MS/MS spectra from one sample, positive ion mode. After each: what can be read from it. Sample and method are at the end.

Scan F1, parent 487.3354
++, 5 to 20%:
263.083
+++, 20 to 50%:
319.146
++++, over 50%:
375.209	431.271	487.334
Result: Likely formula C30H47O3P ([M+H]+, ion C30H48O3P+). Likely class: Benzene and substituted derivatives. (p = 0.98). Eluted at 5.0 min.
Chance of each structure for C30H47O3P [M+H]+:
CCP(=O)(Oc1ccc(C(C)(C)C)cc1C(C)(C)C)Oc1ccc(C(C)(C)C)cc1C(C)(C)C (in silico) (8%)
bis(2,4-ditert-butyl-6-methylphenyl) hydrogen phosphite, Cc1cc(C(C)(C)C)cc(C(C)(C)C)c1OP(O)Oc1c(C)cc(C(C)(C)C)cc1C(C)(C)C (6%)
bis(2,4-ditert-butylphenyl) ethyl phosphite, CCOP(Oc1ccc(C(C)(C)C)cc1C(C)(C)C)Oc1ccc(C(C)(C)C)cc1C(C)(C)C (4%)
bis(2,6-ditert-butyl-4-methylphenyl) hydrogen phosphite, Cc1cc(C(C)(C)C)c(OP(O)Oc2c(C(C)(C)C)cc(C)cc2C(C)(C)C)c(C(C)(C)C)c1 (4%)
something else (78%)
Peak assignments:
487.334 C30H48O3P+ precursor
431.271 C26H40O3P+ (loss of C4H8)
375.209 C22H32O3P+
319.146 C18H24O3P+
263.083 C14H16O3P+

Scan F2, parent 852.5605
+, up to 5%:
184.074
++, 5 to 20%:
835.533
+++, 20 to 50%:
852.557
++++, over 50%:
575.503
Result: [M+NH4]+ of PI 34:2, C43H79O13P (rule-based lipid annotation). Sum composition; the individual chains are not resolved. Eluted at 5.3 min.
Peak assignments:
852.557 C43H83NO13P+ precursor
835.533 C43H80O13P+ (loss of NH3)
575.503 C37H67O4+

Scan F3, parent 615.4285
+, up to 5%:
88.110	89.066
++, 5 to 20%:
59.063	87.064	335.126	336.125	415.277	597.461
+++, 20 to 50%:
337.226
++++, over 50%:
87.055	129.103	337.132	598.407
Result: No annotation. Eluted at 5.0 min.

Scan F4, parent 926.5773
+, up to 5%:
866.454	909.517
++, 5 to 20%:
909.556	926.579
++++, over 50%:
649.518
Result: [M+NH4]+ of PI 40:7, C49H81O13P (rule-based lipid annotation). Eluted at 5.3 min.

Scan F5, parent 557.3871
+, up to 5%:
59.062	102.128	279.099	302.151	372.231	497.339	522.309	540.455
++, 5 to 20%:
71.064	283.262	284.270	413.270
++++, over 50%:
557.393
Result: Not annotated. Eluted at 5.0 min.

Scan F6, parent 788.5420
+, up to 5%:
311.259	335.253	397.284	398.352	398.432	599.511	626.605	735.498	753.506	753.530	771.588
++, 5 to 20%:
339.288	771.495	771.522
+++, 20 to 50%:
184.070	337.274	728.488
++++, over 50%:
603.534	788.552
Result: Level 3: PS 36:2 | C42H78NO10P | [M+H]+. Eluted at 4.9 min.
Peak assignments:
728.488 C39H71NO9P+ (loss of C3H8O)
603.534 C39H71O4+
339.288 C21H39O3+
337.274 C21H37O3+

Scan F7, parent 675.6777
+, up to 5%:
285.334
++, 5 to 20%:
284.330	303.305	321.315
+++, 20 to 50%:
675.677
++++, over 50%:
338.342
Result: Ion formula C44H87N2O2+; adduct and structure open. (p = 0.98). Eluted at 4.5 min.
Peak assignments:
675.677 C44H87N2O2+ precursor
338.342 C22H44NO+
321.315 C22H41O+
303.305 C22H39+
284.330 C19H42N+

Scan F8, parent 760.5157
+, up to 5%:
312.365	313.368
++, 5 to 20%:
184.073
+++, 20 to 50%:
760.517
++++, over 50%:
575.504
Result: Level 3: PS 34:2 | C40H74NO10P | [M+H]+. Only the total of carbons and double bonds is known. Eluted at 5.4 min.
Peak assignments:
760.517 C40H75NO10P+ precursor
575.504 C37H67O4+

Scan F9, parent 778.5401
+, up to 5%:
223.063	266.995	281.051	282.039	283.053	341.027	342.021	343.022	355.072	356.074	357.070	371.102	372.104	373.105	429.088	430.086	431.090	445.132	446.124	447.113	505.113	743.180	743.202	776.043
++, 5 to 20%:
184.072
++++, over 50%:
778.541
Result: [M+H]+ of PC 36:6, C44H76NO8P (rule-based lipid annotation). Eluted at 5.5 min.
Peak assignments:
778.541 C44H77NO8P+ precursor
371.102 C20H20O5P+
355.072 C19H16O5P+
184.072 C5H15NO4P+

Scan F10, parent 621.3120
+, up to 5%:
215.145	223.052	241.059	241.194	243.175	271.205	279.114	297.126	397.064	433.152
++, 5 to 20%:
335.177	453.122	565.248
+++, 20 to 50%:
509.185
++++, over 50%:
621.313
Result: Likely formula C33H50O7P2 ([M+H]+, ion C33H51O7P2+). (p = 0.93). Eluted at 4.8 min.
Chance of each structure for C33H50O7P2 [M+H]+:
CC(C)(C)c1ccc(OP2OCC3(CO2)COP(=O)(Oc2ccc(C(C)(C)C)cc2C(C)(C)C)OC3)c(C(C)(C)C)c1 (30%)
CC(C)(C)c1ccc(OP2(=O)OCC3(CO2)COP(=O)(c2ccc(C(C)(C)C)cc2C(C)(C)C)OC3)c(C(C)(C)C)c1 (in silico) (4%)
something else (66%)
Peak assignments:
621.313 C33H51O7P2+ precursor
565.248 C29H43O7P2+ (loss of C4H8)
509.185 C25H35O7P2+
453.122 C21H27O7P2+
433.152 C19H31O7P2+
271.205 C19H27O+
223.052 C11H12O3P+

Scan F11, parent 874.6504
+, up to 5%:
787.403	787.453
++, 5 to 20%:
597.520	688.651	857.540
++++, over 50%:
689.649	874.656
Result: PS 42:1, C48H92NO10P, [M+H]+; phosphatidylserine by its class-specific fragments. Sum composition; the individual chains are not resolved. Eluted at 5.4 min.

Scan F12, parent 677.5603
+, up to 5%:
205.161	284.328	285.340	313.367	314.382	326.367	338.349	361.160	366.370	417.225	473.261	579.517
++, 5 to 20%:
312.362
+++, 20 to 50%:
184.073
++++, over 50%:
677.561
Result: [M+H]+ of SM 32:0;O2, C37H77N2O6P (rule-based lipid annotation). Eluted at 5.4 min.
Peak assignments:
677.561 C37H78N2O6P+ precursor
312.362 C21H46N+
184.073 C5H15NO4P+

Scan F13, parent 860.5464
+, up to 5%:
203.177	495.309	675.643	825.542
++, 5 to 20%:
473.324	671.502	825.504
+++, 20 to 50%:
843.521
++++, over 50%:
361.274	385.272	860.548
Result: Ion formula probably C48H79NO10P+. Eluted at 4.6 min.
Peak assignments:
860.548 C48H79NO10P+ precursor
825.504 C48H74O9P+ (loss of H2O + NH3)
361.274 C23H37O3+

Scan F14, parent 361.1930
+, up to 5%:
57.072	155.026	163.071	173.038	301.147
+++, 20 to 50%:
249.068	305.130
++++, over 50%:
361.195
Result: Likely formula C21H29O3P ([M+H]+, ion C21H30O3P+). (p = 0.96). Eluted at 4.6 min.
Peak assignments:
361.195 C21H30O3P+ precursor
305.130 C17H22O3P+ (loss of C4H8)
249.068 C13H14O3P+

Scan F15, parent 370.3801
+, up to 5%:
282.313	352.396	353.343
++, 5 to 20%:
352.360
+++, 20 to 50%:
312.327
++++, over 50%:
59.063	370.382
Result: Unassigned. Eluted at 4.7 min.

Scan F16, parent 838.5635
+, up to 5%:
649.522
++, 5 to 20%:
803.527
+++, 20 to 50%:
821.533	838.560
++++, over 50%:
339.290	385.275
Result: Ion formula probably C46H81NO10P+. Eluted at 5.1 min.
Peak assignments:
838.560 C46H81NO10P+ precursor
821.533 C46H78O10P+ (loss of NH3)
385.275 C25H37O3+
339.290 C21H39O3+

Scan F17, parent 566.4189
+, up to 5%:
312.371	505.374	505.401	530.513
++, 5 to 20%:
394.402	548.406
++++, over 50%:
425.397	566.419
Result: [M+H]+ of LPE 24:0, C29H60NO7P (rule-based lipid annotation). Eluted at 5.3 min.
Peak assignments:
566.419 C29H61NO7P+ precursor
548.406 C29H59NO6P+ (loss of H2O)
425.397 C27H53O3+
394.402 C26H52NO+

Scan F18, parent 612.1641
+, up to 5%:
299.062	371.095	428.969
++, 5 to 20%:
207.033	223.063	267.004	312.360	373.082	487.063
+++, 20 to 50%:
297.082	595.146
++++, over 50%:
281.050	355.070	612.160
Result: No annotation. Eluted at 5.3 min.

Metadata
Organism or sample type: Mus musculus
Treatment: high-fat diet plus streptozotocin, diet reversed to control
Time: 24 weeks of age
Strain: C57BL/6
Material: dorsal root ganglia
Project: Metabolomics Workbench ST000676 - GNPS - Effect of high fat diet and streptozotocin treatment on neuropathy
